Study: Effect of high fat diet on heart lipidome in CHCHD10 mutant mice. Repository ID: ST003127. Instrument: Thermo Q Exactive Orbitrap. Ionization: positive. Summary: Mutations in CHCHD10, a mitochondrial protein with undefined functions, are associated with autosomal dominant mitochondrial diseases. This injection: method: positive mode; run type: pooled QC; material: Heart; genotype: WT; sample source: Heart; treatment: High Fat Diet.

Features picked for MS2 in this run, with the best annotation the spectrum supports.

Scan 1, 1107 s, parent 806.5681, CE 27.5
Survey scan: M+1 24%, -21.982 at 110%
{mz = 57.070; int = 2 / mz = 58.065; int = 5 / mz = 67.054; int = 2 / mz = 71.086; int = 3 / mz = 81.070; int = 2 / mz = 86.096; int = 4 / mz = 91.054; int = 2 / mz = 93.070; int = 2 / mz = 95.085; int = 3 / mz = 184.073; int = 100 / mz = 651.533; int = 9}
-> [M+H]+ of PC 38:6, C46H80NO8P. (p = 0.92).
Peak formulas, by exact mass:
58.065 C3H8N+
86.096 C5H12N+

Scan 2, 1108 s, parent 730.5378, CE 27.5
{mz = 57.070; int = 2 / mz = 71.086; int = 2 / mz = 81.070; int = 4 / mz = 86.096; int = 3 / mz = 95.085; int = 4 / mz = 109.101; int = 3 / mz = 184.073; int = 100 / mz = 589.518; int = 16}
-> Composition C40H77NO8P+; not identified further. Class: Glycerophospholipids. (p = 0.99).
Peak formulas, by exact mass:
95.085 C7H11+
589.518 C38H69O4+

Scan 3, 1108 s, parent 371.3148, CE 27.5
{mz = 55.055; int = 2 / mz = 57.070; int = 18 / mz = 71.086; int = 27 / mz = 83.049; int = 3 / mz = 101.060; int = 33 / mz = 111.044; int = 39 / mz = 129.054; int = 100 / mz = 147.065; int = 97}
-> C22H42O4, seen as [M+H]+. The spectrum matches Di(2-ethylhexyl) adipate, CCCCC(CC)COC(=O)CCCCC(=O)OCC(CC)CCCC (MSI level 2).
Peak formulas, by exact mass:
55.055 C4H7+
57.070 C4H9+ from *CCCC
71.086 C5H11+
101.060 C5H9O2+
111.044 C6H7O2+
129.054 C6H9O3+
147.065 C6H11O4+

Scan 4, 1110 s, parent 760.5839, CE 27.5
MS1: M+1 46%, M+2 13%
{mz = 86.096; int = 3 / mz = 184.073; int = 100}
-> Likely formula C42H82NO8P ([M+H]+, ion C42H83NO8P+). (p = 0.94)

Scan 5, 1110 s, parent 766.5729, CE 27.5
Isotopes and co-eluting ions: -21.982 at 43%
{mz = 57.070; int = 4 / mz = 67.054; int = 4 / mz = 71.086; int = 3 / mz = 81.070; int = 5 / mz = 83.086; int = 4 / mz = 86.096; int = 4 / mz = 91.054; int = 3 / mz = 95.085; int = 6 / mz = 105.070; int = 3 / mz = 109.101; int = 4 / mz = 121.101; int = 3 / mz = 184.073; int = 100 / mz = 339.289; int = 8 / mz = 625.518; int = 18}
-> Level 3: PC O-36:5 | C44H80NO7P | [M+H]+.
Peak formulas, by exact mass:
57.070 C4H9+
67.054 C5H7+
81.070 C6H9+
83.086 C6H11+
95.085 C7H11+
109.101 C8H13+
339.289 C21H39O3+

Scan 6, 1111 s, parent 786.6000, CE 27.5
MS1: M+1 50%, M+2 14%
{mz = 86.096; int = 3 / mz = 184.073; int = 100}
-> Composition C44H85NO8P+; not identified further. (p = 1.00)

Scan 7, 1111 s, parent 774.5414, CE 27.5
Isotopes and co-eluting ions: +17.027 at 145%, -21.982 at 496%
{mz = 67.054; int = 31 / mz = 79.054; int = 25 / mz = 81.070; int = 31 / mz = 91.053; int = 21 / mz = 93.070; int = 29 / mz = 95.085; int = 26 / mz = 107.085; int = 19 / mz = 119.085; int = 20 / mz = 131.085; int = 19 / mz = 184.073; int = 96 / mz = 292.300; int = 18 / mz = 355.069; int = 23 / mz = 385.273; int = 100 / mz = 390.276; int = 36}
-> Composition C45H77NO7P+; not identified further. Class: Glycerophospholipids. (p = 0.99).
Peak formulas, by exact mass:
67.054 C5H7+
79.054 C6H7+
81.070 C6H9+
91.053 C7H7+
93.070 C7H9+
95.085 C7H11+
107.085 C8H11+
119.085 C9H11+
131.085 C10H11+
292.300 C20H38N+
385.273 C25H37O3+
390.276 C20H41NO4P+

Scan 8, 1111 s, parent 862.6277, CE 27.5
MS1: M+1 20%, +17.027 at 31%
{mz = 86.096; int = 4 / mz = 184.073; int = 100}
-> Likely formula C50H88NO8P ([M+H]+, ion C50H89NO8P+). (p = 0.93)

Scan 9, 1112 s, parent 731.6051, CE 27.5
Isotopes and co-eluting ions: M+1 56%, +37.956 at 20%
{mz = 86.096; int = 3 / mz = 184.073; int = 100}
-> Composition C41H84N2O6P+; not identified further. (p = 1.00)

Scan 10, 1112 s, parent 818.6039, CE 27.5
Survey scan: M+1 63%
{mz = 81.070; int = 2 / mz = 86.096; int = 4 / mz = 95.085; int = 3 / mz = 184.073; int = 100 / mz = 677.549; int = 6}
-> Level 3: PC O-40:7 | C48H84NO7P | [M+H]+.
Peak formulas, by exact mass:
86.096 C5H12N+

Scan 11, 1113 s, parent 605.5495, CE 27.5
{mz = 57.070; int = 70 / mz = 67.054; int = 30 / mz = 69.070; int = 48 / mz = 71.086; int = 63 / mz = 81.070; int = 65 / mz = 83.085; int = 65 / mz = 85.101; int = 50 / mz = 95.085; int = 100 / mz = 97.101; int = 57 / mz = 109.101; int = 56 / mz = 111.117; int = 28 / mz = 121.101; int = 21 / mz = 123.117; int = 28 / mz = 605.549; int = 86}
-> Composition C39H73O4+; not identified further. Class: Glycerolipids. (p = 1.00).
Peak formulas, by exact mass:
57.070 C4H9+
67.054 C5H7+
69.070 C5H9+
71.086 C5H11+
81.070 C6H9+
83.085 C6H11+
85.101 C6H13+
95.085 C7H11+
97.101 C7H13+
109.101 C8H13+
111.117 C8H15+
121.101 C9H13+
123.117 C9H15+
605.549 C39H73O4+ (precursor)

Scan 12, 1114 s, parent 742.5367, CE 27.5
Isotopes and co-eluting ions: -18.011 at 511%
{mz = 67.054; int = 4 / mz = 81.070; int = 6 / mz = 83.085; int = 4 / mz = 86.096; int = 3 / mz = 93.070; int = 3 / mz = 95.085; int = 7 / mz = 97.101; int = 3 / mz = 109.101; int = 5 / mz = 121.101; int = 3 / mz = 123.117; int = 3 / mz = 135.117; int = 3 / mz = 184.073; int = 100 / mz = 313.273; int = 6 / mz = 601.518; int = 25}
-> Composition C41H77NO8P+; not identified further. (p = 1.00).
Peak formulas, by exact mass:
81.070 C6H9+
95.085 C7H11+
109.101 C8H13+
313.273 C19H37O3+
601.518 C39H69O4+

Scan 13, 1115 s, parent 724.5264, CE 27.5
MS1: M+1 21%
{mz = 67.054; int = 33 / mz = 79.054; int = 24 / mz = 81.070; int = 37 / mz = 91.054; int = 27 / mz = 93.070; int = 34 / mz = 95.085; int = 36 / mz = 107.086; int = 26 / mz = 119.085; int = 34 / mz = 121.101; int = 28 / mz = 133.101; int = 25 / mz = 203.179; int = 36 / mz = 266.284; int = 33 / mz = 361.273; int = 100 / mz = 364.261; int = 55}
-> Composition C41H75NO7P+; not identified further. (p = 1.00).
Peak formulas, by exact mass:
67.054 C5H7+
79.054 C6H7+
81.070 C6H9+
91.054 C7H7+
93.070 C7H9+
95.085 C7H11+
107.086 C8H11+
119.085 C9H11+
121.101 C9H13+
133.101 C10H13+
203.179 C15H23+
266.284 C18H36N+
361.273 C23H37O3+
364.261 C18H39NO4P+

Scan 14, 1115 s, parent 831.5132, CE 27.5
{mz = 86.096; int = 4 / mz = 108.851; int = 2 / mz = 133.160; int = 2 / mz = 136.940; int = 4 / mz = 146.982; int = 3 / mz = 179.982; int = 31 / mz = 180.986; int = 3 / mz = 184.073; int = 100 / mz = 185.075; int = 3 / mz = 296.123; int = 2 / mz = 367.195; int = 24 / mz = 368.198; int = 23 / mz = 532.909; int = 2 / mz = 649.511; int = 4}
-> No confident match or formula.

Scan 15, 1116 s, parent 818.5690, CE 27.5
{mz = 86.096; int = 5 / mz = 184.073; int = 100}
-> Likely formula C47H80NO8P ([M+H]+, ion C47H81NO8P+). Class: Glycerophospholipids. (p = 0.94).
Peak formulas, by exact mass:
86.096 C5H12N+

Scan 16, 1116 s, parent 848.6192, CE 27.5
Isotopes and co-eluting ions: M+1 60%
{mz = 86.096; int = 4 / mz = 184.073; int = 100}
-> Likely formula C49H86NO8P ([M+H]+, ion C49H87NO8P+). (p = 0.97).
Peak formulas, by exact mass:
86.096 C5H12N+

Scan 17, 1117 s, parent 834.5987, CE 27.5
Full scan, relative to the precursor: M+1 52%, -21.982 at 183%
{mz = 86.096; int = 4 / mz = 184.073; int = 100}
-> [M+H]+ of PC 40:6, C48H84NO8P. (p = 0.98)

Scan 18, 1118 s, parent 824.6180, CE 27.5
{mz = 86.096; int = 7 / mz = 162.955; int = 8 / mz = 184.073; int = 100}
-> Composition C47H87NO8P+; not identified further. (p = 0.99).
Peak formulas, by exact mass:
86.096 C5H12N+

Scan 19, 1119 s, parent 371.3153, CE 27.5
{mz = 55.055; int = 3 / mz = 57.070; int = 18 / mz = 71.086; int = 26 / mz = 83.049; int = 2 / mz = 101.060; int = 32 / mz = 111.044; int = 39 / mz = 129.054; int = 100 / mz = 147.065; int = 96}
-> [M+H]+ of Di(2-ethylhexyl) adipate (C22H42O4); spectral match. CCCCC(CC)COC(=O)CCCCC(=O)OCC(CC)CCCC.
Peak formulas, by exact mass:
55.055 C4H7+
57.070 C4H9+ from *CCCC
71.086 C5H11+
101.060 C5H9O2+
111.044 C6H7O2+
129.054 C6H9O3+
147.065 C6H11O4+

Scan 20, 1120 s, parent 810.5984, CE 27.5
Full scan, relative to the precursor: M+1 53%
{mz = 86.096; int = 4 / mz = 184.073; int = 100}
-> Likely formula C46H84NO8P ([M+H]+, ion C46H85NO8P+). (p = 1.00).
Peak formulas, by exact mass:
86.096 C5H12N+

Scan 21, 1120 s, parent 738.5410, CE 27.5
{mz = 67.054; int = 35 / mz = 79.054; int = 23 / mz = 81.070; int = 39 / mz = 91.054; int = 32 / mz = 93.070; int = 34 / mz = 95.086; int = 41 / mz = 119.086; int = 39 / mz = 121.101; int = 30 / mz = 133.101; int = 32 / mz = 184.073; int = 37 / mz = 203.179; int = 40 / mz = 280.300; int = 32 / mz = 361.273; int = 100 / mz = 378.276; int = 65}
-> Composition C42H77NO7P+; not identified further. (p = 1.00).
Peak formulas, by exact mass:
67.054 C5H7+
79.054 C6H7+
81.070 C6H9+
91.054 C7H7+
93.070 C7H9+
95.086 C7H11+
119.086 C9H11+
121.101 C9H13+
133.101 C10H13+
203.179 C15H23+
280.300 C19H38N+
361.273 C23H37O3+
378.276 C19H41NO4P+

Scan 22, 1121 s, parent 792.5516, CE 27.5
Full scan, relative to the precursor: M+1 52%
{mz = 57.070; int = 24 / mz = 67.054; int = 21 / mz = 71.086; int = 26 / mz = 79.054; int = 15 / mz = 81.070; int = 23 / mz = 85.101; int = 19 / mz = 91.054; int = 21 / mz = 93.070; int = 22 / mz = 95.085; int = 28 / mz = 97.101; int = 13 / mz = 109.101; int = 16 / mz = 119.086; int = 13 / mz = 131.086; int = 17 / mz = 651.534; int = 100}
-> Level 3: PE 40:6 | C45H78NO8P | [M+H]+. Only the total of carbons and double bonds is known.
Peak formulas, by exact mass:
57.070 C4H9+
67.054 C5H7+
71.086 C5H11+
79.054 C6H7+
81.070 C6H9+
85.101 C6H13+
91.054 C7H7+
93.070 C7H9+
95.085 C7H11+
97.101 C7H13+
109.101 C8H13+
119.086 C9H11+
131.086 C10H11+
651.534 C43H71O4+

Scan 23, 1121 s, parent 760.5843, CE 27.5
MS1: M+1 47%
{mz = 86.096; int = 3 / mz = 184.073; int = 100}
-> Likely formula C42H82NO8P ([M+H]+, ion C42H83NO8P+). (p = 0.94)

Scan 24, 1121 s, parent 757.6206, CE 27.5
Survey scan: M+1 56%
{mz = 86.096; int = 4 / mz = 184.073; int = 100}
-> [M+H]+ of SM 38:2;O2, C43H85N2O6P. (p = 0.95)

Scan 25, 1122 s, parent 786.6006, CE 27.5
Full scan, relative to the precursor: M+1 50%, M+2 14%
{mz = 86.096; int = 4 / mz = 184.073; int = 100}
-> Composition C44H85NO8P+; not identified further. (p = 1.00).
Peak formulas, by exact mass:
86.096 C5H12N+

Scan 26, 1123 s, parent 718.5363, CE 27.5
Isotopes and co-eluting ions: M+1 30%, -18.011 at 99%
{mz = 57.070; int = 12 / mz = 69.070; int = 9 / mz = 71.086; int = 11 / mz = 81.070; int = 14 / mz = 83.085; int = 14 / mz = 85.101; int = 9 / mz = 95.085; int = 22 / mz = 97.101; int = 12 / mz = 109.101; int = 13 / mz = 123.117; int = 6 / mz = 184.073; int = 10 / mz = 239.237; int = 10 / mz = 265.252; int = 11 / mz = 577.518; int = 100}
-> Composition C39H77NO8P+; not identified further. (p = 1.00).
Peak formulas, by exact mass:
57.070 C4H9+
69.070 C5H9+
71.086 C5H11+
81.070 C6H9+
83.085 C6H11+
85.101 C6H13+
95.085 C7H11+
97.101 C7H13+
109.101 C8H13+
123.117 C9H15+
239.237 C16H31O+
265.252 C18H33O+
577.518 C37H69O4+

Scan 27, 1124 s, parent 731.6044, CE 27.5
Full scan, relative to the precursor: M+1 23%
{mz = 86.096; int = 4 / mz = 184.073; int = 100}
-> Composition C41H84N2O6P+; not identified further. Class: Sphingolipids. (p = 1.00)

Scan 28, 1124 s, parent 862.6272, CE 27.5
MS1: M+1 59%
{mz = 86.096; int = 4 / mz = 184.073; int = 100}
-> Likely formula C50H88NO8P ([M+H]+, ion C50H89NO8P+). Class: Glycerophospholipids. (p = 0.93).
Peak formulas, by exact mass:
86.096 C5H12N+

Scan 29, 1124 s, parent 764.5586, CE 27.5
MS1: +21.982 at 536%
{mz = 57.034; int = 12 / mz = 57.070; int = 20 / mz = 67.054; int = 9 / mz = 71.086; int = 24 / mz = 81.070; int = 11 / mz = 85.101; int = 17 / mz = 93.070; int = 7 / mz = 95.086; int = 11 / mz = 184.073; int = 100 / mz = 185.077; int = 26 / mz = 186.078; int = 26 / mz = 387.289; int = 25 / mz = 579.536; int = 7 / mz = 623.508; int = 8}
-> ether phosphatidylcholine; PC O-36:6; C44H78NO7P; [M+H]+.
Peak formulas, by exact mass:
57.034 C3H5O+
57.070 C4H9+
67.054 C5H7+
71.086 C5H11+
81.070 C6H9+
85.101 C6H13+
93.070 C7H9+
95.086 C7H11+
387.289 C25H39O3+
579.536 C37H71O4+

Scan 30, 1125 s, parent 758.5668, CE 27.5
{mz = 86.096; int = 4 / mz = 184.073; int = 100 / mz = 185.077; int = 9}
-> Likely formula C42H80NO8P ([M+H]+, ion C42H81NO8P+). (p = 0.94)
